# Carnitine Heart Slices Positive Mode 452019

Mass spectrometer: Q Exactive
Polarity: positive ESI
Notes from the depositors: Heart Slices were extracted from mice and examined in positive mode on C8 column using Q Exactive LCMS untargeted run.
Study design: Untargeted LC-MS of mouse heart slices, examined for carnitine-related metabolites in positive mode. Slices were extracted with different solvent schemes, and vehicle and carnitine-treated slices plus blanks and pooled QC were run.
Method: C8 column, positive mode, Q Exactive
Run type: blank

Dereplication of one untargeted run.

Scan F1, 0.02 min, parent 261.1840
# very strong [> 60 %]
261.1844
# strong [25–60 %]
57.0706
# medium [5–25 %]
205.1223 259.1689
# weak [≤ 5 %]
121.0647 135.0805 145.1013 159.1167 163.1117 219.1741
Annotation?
Fragment formulas: 219.1741 C15H23O+, 205.1223 C13H17O2+, 163.1117 C11H15O+, 57.0706 C4H9+. Ion C17H25O2+, likely [M+H]+ of C17H24O2; structure open.

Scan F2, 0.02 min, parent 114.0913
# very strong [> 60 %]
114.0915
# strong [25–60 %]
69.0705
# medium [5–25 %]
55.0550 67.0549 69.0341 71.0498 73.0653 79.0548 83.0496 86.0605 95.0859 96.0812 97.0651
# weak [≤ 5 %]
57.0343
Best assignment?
The ion is C6H12NO+.

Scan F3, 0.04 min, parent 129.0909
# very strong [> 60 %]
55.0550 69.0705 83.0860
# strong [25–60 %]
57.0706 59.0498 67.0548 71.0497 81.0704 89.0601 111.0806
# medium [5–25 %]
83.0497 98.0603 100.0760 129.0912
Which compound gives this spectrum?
Main product ions: 69.0705 C5H9+, 55.0550 C4H7+. Ion C7H13O2+; neutral C7H12O2, RDBE 2; structure open.

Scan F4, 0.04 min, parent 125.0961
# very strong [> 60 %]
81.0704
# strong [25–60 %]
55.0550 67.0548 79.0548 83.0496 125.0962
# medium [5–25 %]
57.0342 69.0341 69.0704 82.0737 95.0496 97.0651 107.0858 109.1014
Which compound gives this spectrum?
Assigned ions: 107.0858 C8H11+, 83.0496 C5H7O+, 81.0704 C6H9+, 79.0548 C6H7+, 67.0548 C5H7+, 55.0550 C4H7+. The ion is C8H13O+.

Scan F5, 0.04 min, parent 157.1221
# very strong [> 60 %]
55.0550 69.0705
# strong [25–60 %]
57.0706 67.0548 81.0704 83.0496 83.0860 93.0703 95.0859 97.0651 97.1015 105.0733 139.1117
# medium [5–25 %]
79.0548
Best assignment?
Assigned ions: 97.1015 C7H13+, 95.0859 C7H11+, 83.0860 C6H11+, 81.0704 C6H9+, 69.0705 C5H9+, 55.0550 C4H7+. Ion C9H17O2+, likely [M+H]+ of C9H16O2; structure open. Class: Lactones.
Ranked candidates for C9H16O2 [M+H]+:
  0.07 Hept-trans-2-en-1-yl acetate, CCCCC=CCOC(C)=O
  0.06 hex-2-en-1-yl propanoate, CCCC=CCOC(=O)CC
  0.04 Delta-nonalactone, CCCCC1CCCC(=O)O1
  0.03 Allyl hexanoate, C=CCOC(=O)CCCCC
  0.80 something else
